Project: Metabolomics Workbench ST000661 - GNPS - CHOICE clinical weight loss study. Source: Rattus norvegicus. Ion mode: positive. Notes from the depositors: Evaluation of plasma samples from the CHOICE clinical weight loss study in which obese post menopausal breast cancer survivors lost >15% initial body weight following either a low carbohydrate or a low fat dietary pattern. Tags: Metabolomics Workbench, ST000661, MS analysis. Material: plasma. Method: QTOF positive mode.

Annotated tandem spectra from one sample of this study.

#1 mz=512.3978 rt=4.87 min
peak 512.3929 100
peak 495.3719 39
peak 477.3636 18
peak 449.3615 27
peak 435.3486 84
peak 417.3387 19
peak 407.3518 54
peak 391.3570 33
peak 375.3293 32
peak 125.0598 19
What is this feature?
C29H54NO6+; most likely C29H50O6 as [M+NH4]+. No structure assigned. Confidence 0.93.
Peak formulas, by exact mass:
- 512.3929 C29H54NO6+ (precursor)
- 495.3719 C29H51O6+
- 449.3615 C28H49O4+
- 435.3486 C27H47O4+
- 417.3387 C27H45O3+
- 407.3518 C26H47O3+
- 391.3570 C26H47O2+
- 375.3293 C25H43O2+
- 125.0598 C7H9O2+

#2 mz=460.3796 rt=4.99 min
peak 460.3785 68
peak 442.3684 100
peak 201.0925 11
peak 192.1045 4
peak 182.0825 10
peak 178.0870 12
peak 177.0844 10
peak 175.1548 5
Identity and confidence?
Composition C29H50NO3+; not identified further. Confidence 0.99.
Peak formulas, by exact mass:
- 460.3785 C29H50NO3+ (precursor)
- 442.3684 C29H48NO2+
- 201.0925 C13H13O2+
- 182.0825 C9H12NO3+
- 178.0870 C10H12NO2+

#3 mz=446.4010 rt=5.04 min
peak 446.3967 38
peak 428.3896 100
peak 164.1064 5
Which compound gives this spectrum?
Tentative composition C29H52NO2+. Confidence 0.73.
Ranked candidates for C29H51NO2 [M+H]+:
- 10% Cc1c(C)c2c(c(C)c1NO)CCC(C)(CCCC(C)CCCC(C)CCCC(C)C)O2
- 4% Cc1c(N)c(C)c2c(c1CO)OC(C)(CCCC(C)CCCC(C)CCCC(C)C)CC2 (in silico)
- 86% other
Peak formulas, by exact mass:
- 446.3967 C29H52NO2+ (precursor)
- 428.3896 C29H50NO+
- 164.1064 C10H14NO+

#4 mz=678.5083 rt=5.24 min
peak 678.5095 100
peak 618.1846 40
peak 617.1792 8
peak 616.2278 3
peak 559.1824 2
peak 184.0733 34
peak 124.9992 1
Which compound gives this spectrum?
PC 28:0, C36H72NO8P, [M+H]+; phosphatidylcholine by its class-specific fragments.
Peak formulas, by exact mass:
- 678.5095 C36H73NO8P+ (precursor)
- 184.0733 C5H15NO4P+

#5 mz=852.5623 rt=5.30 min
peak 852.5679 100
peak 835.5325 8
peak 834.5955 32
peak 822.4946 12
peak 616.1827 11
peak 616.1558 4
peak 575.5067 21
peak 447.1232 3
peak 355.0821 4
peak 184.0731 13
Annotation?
Formula only (level 4): ion C43H83NO13P+; adduct uncertain.
Peak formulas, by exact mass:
- 852.5679 C43H83NO13P+ (precursor)
- 835.5325 C43H80O13P+
- 575.5067 C37H67O4+
- 184.0731 C5H15NO4P+

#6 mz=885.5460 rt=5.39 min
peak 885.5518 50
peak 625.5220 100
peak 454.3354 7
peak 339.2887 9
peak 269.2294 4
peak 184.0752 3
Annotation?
C47H82O13P+; most likely C47H81O13P as [M+H]+. No structure assigned. Confidence 0.95.
Peak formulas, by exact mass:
- 885.5518 C47H82O13P+ (precursor)
- 339.2887 C21H39O3+

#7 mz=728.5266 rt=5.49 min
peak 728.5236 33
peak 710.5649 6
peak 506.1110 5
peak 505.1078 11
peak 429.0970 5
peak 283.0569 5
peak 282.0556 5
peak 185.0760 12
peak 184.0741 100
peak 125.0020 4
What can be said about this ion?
[M+H]+ of PC 32:3, C40H74NO8P (rule-based lipid annotation).
Peak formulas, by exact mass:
- 728.5236 C40H75NO8P+ (precursor)
- 184.0741 C5H15NO4P+

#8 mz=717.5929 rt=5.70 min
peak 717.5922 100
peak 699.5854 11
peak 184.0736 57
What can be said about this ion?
Fragments are those of a sphingomyelin. Mass fits SM 35:1;O2, C40H81N2O6P, as [M+H]+.
Peak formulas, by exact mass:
- 717.5922 C40H82N2O6P+ (precursor)
- 699.5854 C40H80N2O5P+
- 184.0736 C5H15NO4P+

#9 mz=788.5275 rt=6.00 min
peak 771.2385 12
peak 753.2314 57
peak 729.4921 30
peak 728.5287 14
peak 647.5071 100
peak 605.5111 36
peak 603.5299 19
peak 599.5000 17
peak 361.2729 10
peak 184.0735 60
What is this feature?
Composition C45H75NO8P+; not identified further. Class: Glycerophospholipids. Confidence 0.92.
Peak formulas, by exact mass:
- 729.4921 C43H70O7P+
- 647.5071 C43H67O4+
- 361.2729 C23H37O3+
- 184.0735 C5H15NO4P+

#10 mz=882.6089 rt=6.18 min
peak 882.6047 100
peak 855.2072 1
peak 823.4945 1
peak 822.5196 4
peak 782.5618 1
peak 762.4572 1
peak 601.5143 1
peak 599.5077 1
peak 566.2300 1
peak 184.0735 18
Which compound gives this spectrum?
Lipid: PC 44:10 (C52H84NO8P, [M+H]+). Only the total of carbons and double bonds is known.
Peak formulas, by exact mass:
- 882.6047 C52H85NO8P+ (precursor)
- 822.5196 C49H75O8P+•
- 184.0735 C5H15NO4P+

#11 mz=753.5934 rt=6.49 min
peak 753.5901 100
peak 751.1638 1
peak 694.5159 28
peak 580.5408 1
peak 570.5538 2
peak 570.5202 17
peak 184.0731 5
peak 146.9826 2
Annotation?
Lipid SM 36:1;O2 (C41H83N2O6P, [M+Na]+); chains and positions are not fixed. Confidence 0.93.
Peak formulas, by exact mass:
- 753.5901 C41H83N2NaO6P+ (precursor)
- 694.5159 C38H74NNaO6P+
- 146.9826 C2H5NaO4P+

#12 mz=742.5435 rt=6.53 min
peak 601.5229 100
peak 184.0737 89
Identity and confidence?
Composition C41H77NO8P+; not identified further. Confidence 0.98.
Peak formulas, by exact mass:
- 601.5229 C39H69O4+
- 184.0737 C5H15NO4P+
